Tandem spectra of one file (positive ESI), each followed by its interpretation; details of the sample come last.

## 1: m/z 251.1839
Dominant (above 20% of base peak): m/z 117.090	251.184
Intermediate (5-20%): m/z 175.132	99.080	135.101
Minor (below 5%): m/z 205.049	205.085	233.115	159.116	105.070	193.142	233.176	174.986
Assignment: Ion C12H27O5+, likely [M+H]+ of C12H26O5; structure open. (p = 0.98). tR 4.6 min.
Peak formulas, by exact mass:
- 99.080 = C6H11O+
- 117.090 = C6H13O2+
- 135.101 = C6H15O3+
- 175.132 = C9H19O3+
- 251.184 = precursor
Possible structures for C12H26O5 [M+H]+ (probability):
- CC(O)COCC(C)OC(C)COCC(C)O 29%
- Tetrapropylene glycol, CC(O)COC(C)COC(C)COC(C)CO 18%
- CC(O)COC(C)COCC(C)OCC(C)O 17%
- 1-[2-[2-(2-hydroxypropoxy)propoxy]propoxy]propan-2-ol, CC(O)COCC(C)OCC(C)OCC(C)O 9%
- 3-[3-[3-(3-hydroxypropoxy)propoxy]propoxy]propan-1-ol, OCCCOCCCOCCCOCCCO 9%
- other 18%

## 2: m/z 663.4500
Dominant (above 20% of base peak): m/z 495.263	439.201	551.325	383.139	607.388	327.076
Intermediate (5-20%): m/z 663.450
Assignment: Tris(2,4-di-tert-butylphenyl)phosphate, C42H63O4P, [M+H]+, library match (level 2). SMILES CC(C)(C)c1ccc(OP(=O)(Oc2ccc(C(C)(C)C)cc2C(C)(C)C)Oc2ccc(C(C)(C)C)cc2C(C)(C)C)c(C(C)(C)C)c1. tR 10.6 min.
Peak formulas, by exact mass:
- 383.139 = C22H24O4P+
- 439.201 = C26H32O4P+
- 495.263 = C30H40O4P+
- 551.325 = C34H48O4P+
- 607.388 = C38H56O4P+
- 663.450 = precursor

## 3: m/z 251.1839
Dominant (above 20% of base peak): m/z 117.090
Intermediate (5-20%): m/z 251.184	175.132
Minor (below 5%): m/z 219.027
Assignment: Ion C12H27O5+, likely [M+H]+ of C12H26O5; structure open. (p = 0.99). tR 4.4 min.
Peak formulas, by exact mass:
- 117.090 = C6H13O2+
- 175.132 = C9H19O3+
- 251.184 = precursor
Possible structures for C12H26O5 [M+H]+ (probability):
- CC(O)COCC(C)OC(C)COCC(C)O 29%
- Tetrapropylene glycol, CC(O)COC(C)COC(C)COC(C)CO 18%
- CC(O)COC(C)COCC(C)OCC(C)O 17%
- 1-[2-[2-(2-hydroxypropoxy)propoxy]propoxy]propan-2-ol, CC(O)COCC(C)OCC(C)OCC(C)O 9%
- 3-[3-[3-(3-hydroxypropoxy)propoxy]propoxy]propan-1-ol, OCCCOCCCOCCCOCCCO 9%
- other 18%

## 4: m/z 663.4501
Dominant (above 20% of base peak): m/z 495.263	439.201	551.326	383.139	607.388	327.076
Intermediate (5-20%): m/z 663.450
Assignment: [M+H]+ of Tris(2,4-di-tert-butylphenyl)phosphate (C42H63O4P); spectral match. CC(C)(C)c1ccc(OP(=O)(Oc2ccc(C(C)(C)C)cc2C(C)(C)C)Oc2ccc(C(C)(C)C)cc2C(C)(C)C)c(C(C)(C)C)c1. tR 11.0 min.
Peak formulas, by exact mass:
- 383.139 = C22H24O4P+
- 439.201 = C26H32O4P+
- 495.263 = C30H40O4P+
- 551.326 = C34H48O4P+
- 607.388 = C38H56O4P+
- 663.450 = precursor

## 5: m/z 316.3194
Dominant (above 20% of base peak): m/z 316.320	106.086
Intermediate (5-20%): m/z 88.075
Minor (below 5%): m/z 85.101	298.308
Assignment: Ion formula C19H42NO2+; adduct and structure open. (p = 1.00). tR 9.8 min.
Peak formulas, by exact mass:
- 85.101 = C6H13+
- 316.320 = precursor

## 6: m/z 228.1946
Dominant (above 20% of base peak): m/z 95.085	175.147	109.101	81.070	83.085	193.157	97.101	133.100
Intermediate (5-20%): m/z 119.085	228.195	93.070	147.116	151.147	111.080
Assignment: Ion formula C13H26NO2+; adduct and structure open. (p = 1.00). tR 8.0 min.
Peak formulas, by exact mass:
- 81.070 = C6H9+
- 83.085 = C6H11+
- 93.070 = C7H9+
- 95.085 = C7H11+
- 97.101 = C7H13+
- 109.101 = C8H13+
- 111.080 = C7H11O+
- 119.085 = C9H11+
- 133.100 = C10H13+
- 147.116 = C11H15+
- 151.147 = C11H19+
- 175.147 = C13H19+
- 193.157 = C13H21O+
- 228.195 = precursor

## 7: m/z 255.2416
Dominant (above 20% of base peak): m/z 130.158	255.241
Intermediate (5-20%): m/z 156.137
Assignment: Ion C15H31N2O+, likely [M+H]+ of C15H30N2O; structure open. Class: Organic carbonic acids and derivatives. (p = 0.99). tR 10.2 min.
Peak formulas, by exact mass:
- 130.158 = C8H20N+
- 156.137 = C9H18NO+
- 255.241 = precursor
Possible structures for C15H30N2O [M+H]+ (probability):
- 1,1-dibutyl-3-cyclohexylurea, CCCCN(CCCC)C(=O)NC1CCCCC1 25%
- 3-cyclohexyl-1,1-bis(2-methylpropyl)urea, CC(C)CN(CC(C)C)C(=O)NC1CCCCC1 17%
- other 58%

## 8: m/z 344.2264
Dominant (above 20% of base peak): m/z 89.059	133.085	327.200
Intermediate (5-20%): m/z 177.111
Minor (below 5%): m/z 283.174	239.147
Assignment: [M+NH4]+ of C14H30O8: heptaethylene glycol, OCCOCCOCCOCCOCCOCCOCCO. Class: Organooxygen compounds. (p = 0.96). tR 3.2 min.
Peak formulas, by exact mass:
- 89.059 = C4H9O2+
- 133.085 = C6H13O3+
- 177.111 = C8H17O4+
- 327.200 = C14H31O8+
Possible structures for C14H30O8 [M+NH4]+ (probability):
- heptaethylene glycol, OCCOCCOCCOCCOCCOCCOCCO 96%
- other 4%

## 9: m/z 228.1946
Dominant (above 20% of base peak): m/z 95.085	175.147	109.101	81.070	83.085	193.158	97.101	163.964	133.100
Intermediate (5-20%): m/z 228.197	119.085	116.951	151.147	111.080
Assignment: Ion formula C13H26NO2+; adduct and structure open. (p = 1.00). tR 10.6 min.
Peak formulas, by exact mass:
- 81.070 = C6H9+
- 83.085 = C6H11+
- 95.085 = C7H11+
- 97.101 = C7H13+
- 109.101 = C8H13+
- 111.080 = C7H11O+
- 119.085 = C9H11+
- 133.100 = C10H13+
- 151.147 = C11H19+
- 175.147 = C13H19+
- 193.158 = C13H21O+
- 228.197 = precursor

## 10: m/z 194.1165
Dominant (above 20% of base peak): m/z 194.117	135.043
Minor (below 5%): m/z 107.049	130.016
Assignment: Ion formula C11H16NO2+; adduct and structure open. (p = 0.99). tR 7.3 min.
Peak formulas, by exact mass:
- 107.049 = C7H7O+
- 135.043 = C8H7O2+
- 194.117 = precursor

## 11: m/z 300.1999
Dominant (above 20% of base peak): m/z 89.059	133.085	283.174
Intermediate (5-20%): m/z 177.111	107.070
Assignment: [M+NH4]+ of C12H26O7: Hexaethylene glycol, OCCOCCOCCOCCOCCOCCO. (p = 0.95). tR 2.9 min.
Peak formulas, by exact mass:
- 89.059 = C4H9O2+
- 107.070 = C4H11O3+
- 133.085 = C6H13O3+
- 283.174 = C12H27O7+
Possible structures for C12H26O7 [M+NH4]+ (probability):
- Hexaethylene glycol, OCCOCCOCCOCCOCCOCCO 95%
- other 5%

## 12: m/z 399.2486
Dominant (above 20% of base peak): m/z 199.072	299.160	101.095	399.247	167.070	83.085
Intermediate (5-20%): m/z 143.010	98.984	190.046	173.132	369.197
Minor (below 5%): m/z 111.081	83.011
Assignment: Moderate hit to Tri(butoxyethyl)phosphate, CCCCOCCOP(=O)(OCCOCCCC)OCCOCCCC; C18H39O7P as [M+H]+. The formula is firmer than the structure. tR 10.5 min.
Peak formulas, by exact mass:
- 83.085 = C6H11+
- 98.984 = H4O4P+
- 101.095 = C6H13O+
- 143.010 = C2H8O5P+
- 199.072 = C6H16O5P+
- 299.160 = C12H28O6P+
- 399.247 = precursor

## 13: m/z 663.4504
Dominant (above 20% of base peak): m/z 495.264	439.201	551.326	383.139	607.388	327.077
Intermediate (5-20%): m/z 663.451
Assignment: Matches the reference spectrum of Tris(2,4-di-tert-butylphenyl)phosphate. Formula C42H63O4P, ion [M+H]+, structure c1c(C(C)(C)C)ccc(OP(=O)(Oc2ccc(C(C)(C)C)cc2C(C)(C)C)Oc2ccc(C(C)(C)C)cc2C(C)(C)C)c1C(C)(C)C. tR 10.7 min.
Peak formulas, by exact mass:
- 383.139 = C22H24O4P+
- 439.201 = C26H32O4P+
- 495.264 = C30H40O4P+
- 551.326 = C34H48O4P+
- 607.388 = C38H56O4P+
- 663.451 = precursor

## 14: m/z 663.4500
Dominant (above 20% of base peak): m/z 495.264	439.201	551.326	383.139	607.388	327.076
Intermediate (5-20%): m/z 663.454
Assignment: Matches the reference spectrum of Tris(2,4-di-tert-butylphenyl)phosphate. Formula C42H63O4P, ion [M+H]+, structure CC(C)(C)c1ccc(OP(=O)(Oc2ccc(C(C)(C)C)cc2C(C)(C)C)Oc2ccc(C(C)(C)C)cc2C(C)(C)C)c(C(C)(C)C)c1. tR 10.5 min.
Peak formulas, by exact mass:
- 383.139 = C22H24O4P+
- 439.201 = C26H32O4P+
- 495.264 = C30H40O4P+
- 551.326 = C34H48O4P+
- 607.388 = C38H56O4P+
- 663.454 = precursor

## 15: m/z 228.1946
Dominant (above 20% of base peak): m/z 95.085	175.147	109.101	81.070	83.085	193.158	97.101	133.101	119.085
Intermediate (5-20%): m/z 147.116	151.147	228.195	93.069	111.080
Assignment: Ion formula C13H26NO2+; adduct and structure open. (p = 1.00). tR 8.1 min.
Peak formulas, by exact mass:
- 81.070 = C6H9+
- 83.085 = C6H11+
- 93.069 = C7H9+
- 95.085 = C7H11+
- 97.101 = C7H13+
- 109.101 = C8H13+
- 111.080 = C7H11O+
- 119.085 = C9H11+
- 133.101 = C10H13+
- 147.116 = C11H15+
- 151.147 = C11H19+
- 175.147 = C13H19+
- 193.158 = C13H21O+
- 228.195 = precursor

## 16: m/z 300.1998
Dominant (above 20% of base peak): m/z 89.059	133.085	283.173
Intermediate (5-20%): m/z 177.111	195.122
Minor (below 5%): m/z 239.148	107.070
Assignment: [M+NH4]+ of C12H26O7: Hexaethylene glycol, OCCOCCOCCOCCOCCOCCO. (p = 0.95). tR 2.8 min.
Peak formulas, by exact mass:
- 89.059 = C4H9O2+
- 133.085 = C6H13O3+
- 195.122 = C8H19O5+
- 283.173 = C12H27O7+
Possible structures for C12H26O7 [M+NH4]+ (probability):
- Hexaethylene glycol, OCCOCCOCCOCCOCCOCCO 95%
- other 5%

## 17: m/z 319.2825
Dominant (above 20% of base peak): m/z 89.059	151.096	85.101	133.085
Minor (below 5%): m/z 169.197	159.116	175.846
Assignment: Ion formula C18H39O4+; adduct and structure open. Class: Organooxygen compounds. (p = 0.99). tR 10.7 min.
Peak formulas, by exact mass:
- 85.101 = C6H13+
- 151.096 = C6H15O4+

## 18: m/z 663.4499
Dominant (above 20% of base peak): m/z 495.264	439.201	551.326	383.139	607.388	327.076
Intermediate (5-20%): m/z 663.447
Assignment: C42H63O4P, seen as [M+H]+. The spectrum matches Tris(2,4-di-tert-butylphenyl)phosphate, CC(C)(C)c1ccc(OP(=O)(Oc2ccc(C(C)(C)C)cc2C(C)(C)C)Oc2ccc(C(C)(C)C)cc2C(C)(C)C)c(C(C)(C)C)c1 (MSI level 2). tR 10.4 min.
Peak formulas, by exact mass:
- 383.139 = C22H24O4P+
- 439.201 = C26H32O4P+
- 495.264 = C30H40O4P+
- 551.326 = C34H48O4P+
- 607.388 = C38H56O4P+
- 663.447 = precursor

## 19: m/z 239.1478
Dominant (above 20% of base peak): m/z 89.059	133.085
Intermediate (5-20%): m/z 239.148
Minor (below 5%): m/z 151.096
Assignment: Ion formula C10H23O6+; adduct and structure open. Class: Organooxygen compounds. May be an in-source fragment. (p = 1.00). tR 2.2 min.
Peak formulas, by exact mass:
- 89.059 = C4H9O2+
- 133.085 = C6H13O3+
- 239.148 = precursor

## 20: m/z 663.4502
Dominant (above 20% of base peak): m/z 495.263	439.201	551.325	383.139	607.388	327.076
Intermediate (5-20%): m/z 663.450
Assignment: [M+H]+ of Tris(2,4-di-tert-butylphenyl)phosphate (C42H63O4P); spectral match. CC(C)(C)c1ccc(OP(=O)(Oc2ccc(C(C)(C)C)cc2C(C)(C)C)Oc2ccc(C(C)(C)C)cc2C(C)(C)C)c(C(C)(C)C)c1. tR 10.8 min.
Peak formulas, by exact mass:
- 383.139 = C22H24O4P+
- 439.201 = C26H32O4P+
- 495.263 = C30H40O4P+
- 551.325 = C34H48O4P+
- 607.388 = C38H56O4P+
- 663.450 = precursor

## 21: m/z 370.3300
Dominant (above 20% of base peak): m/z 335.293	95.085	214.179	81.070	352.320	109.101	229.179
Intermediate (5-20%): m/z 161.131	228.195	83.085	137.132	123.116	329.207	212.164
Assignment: Ion formula C22H44NO3+; adduct and structure open. (p = 0.99). tR 10.5 min.
Peak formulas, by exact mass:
- 81.070 = C6H9+
- 83.085 = C6H11+
- 95.085 = C7H11+
- 109.101 = C8H13+
- 123.116 = C9H15+
- 137.132 = C10H17+
- 161.131 = C12H17+
- 212.164 = C12H22NO2+
- 214.179 = C12H24NO2+
- 228.195 = C13H26NO2+
- 229.179 = C13H25O3+
- 335.293 = C22H39O2+
- 352.320 = C22H42NO2+

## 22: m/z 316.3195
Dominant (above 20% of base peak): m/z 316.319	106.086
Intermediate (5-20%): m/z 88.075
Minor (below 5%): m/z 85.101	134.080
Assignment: Ion formula C19H42NO2+; adduct and structure open. (p = 1.00). tR 9.7 min.
Peak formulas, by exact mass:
- 85.101 = C6H13+
- 316.319 = precursor

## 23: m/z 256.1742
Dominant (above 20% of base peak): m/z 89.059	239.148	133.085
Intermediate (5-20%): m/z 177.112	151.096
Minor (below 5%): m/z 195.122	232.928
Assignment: [M+NH4]+ of C10H22O6: pentaethylene glycol, OCCOCCOCCOCCOCCO. (p = 0.91). tR 2.3 min.
Peak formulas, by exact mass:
- 89.059 = C4H9O2+
- 133.085 = C6H13O3+
- 151.096 = C6H15O4+
- 177.112 = C8H17O4+
- 195.122 = C8H19O5+
- 239.148 = C10H23O6+
Possible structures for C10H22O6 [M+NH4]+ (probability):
- pentaethylene glycol, OCCOCCOCCOCCOCCO 91%
- other 9%

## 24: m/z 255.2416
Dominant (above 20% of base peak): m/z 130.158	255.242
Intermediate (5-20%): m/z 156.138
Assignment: Ion C15H31N2O+, likely [M+H]+ of C15H30N2O; structure open. Class: Organic carbonic acids and derivatives. (p = 0.99). tR 10.3 min.
Peak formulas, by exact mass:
- 130.158 = C8H20N+
- 156.138 = C9H18NO+
- 255.242 = precursor
Possible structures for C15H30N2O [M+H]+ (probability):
- 1,1-dibutyl-3-cyclohexylurea, CCCCN(CCCC)C(=O)NC1CCCCC1 25%
- 3-cyclohexyl-1,1-bis(2-methylpropyl)urea, CC(C)CN(CC(C)C)C(=O)NC1CCCCC1 17%
- other 58%

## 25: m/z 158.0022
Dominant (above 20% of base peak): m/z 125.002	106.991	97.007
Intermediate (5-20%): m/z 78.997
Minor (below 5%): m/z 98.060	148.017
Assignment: Unknown. tR 2.3 min.

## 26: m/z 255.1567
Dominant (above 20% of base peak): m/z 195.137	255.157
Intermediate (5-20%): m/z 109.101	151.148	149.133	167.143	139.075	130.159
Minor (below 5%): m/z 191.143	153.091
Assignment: Ion C14H23O4+, likely [M+H]+ of C14H22O4; structure open. (p = 0.90). tR 8.5 min.
Peak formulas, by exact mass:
- 109.101 = C8H13+
- 139.075 = C8H11O2+
- 149.133 = C11H17+
- 151.148 = C11H19+
- 167.143 = C11H19O+
- 195.137 = C12H19O2+
- 255.157 = precursor

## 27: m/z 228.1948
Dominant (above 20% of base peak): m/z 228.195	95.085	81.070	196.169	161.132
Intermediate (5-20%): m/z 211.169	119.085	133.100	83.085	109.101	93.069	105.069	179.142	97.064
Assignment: Ion C13H26NO2+, likely [M+H]+ of C13H25NO2; structure open. (p = 0.89). tR 8.5 min.
Peak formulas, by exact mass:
- 81.070 = C6H9+
- 83.085 = C6H11+
- 93.069 = C7H9+
- 95.085 = C7H11+
- 97.064 = C6H9O+
- 105.069 = C8H9+
- 109.101 = C8H13+
- 119.085 = C9H11+
- 133.100 = C10H13+
- 161.132 = C12H17+
- 179.142 = C12H19O+
- 196.169 = C12H22NO+
- 211.169 = C13H23O2+
- 228.195 = precursor

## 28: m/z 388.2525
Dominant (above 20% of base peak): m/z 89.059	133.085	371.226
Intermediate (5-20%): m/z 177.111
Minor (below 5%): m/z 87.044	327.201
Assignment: [M+NH4]+ of C16H34O9: Octaethylene glycol, OCCOCCOCCOCCOCCOCCOCCOCCO. Class: Organooxygen compounds. (p = 0.91). tR 3.5 min.
Peak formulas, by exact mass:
- 87.044 = C4H7O2+
- 89.059 = C4H9O2+
- 133.085 = C6H13O3+
- 177.111 = C8H17O4+
- 371.226 = C16H35O9+
Possible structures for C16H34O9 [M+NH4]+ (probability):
- Octaethylene glycol, OCCOCCOCCOCCOCCOCCOCCOCCO 91%
- other 9%

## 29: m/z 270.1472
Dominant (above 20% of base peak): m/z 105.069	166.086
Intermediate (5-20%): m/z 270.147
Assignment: Ion C17H20NO2+, likely [M+H]+ of C17H19NO2; structure open. (p = 0.93). tR 10.2 min.
Peak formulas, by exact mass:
- 105.069 = C8H9+
- 166.086 = C9H12NO2+
- 270.147 = precursor
Possible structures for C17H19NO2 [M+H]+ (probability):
- 4-(1-phenylethyl)-4-azatricyclo[5.2.1.02,6]decane-3,5-dione, CC(c1ccccc1)N1C(=O)C2C3CCC(C3)C2C1=O 10%
- CC1=CCC2C(=O)N(C(C)c3ccccc3)C(=O)C2C1 6%
- other 84%

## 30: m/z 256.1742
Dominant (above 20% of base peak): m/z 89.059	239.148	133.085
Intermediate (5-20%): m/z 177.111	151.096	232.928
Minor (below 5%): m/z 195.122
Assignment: [M+NH4]+ of C10H22O6: pentaethylene glycol, OCCOCCOCCOCCOCCO. (p = 0.91). tR 2.2 min.
Peak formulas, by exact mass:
- 89.059 = C4H9O2+
- 133.085 = C6H13O3+
- 151.096 = C6H15O4+
- 177.111 = C8H17O4+
- 239.148 = C10H23O6+
Possible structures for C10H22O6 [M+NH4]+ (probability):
- pentaethylene glycol, OCCOCCOCCOCCOCCO 91%
- other 9%

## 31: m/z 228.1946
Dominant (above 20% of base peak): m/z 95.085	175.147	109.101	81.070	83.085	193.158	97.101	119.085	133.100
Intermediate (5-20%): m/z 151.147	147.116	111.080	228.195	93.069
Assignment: Ion formula C13H26NO2+; adduct and structure open. (p = 1.00). tR 8.3 min.
Peak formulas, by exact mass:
- 81.070 = C6H9+
- 83.085 = C6H11+
- 93.069 = C7H9+
- 95.085 = C7H11+
- 97.101 = C7H13+
- 109.101 = C8H13+
- 111.080 = C7H11O+
- 119.085 = C9H11+
- 133.100 = C10H13+
- 147.116 = C11H15+
- 151.147 = C11H19+
- 175.147 = C13H19+
- 193.158 = C13H21O+
- 228.195 = precursor

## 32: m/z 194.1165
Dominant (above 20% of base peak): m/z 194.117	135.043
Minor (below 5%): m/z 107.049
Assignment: Ion formula C11H16NO2+; adduct and structure open. (p = 0.99). tR 7.0 min.
Peak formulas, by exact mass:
- 107.049 = C7H7O+
- 135.043 = C8H7O2+
- 194.117 = precursor

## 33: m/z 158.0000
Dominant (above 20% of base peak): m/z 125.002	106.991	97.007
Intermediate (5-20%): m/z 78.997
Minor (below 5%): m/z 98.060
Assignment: Unassigned. tR 2.4 min.

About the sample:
Source given for the study: environmental samples
MS platform: Q Exactive
Sample: extract: solid phase extraction (PPL), methanol; setting: Amazon rain-forest soil; method: C18 reverse phase, positive mode, Q Exactive; material: soil dissolved organic matter
Title: Soil DOM
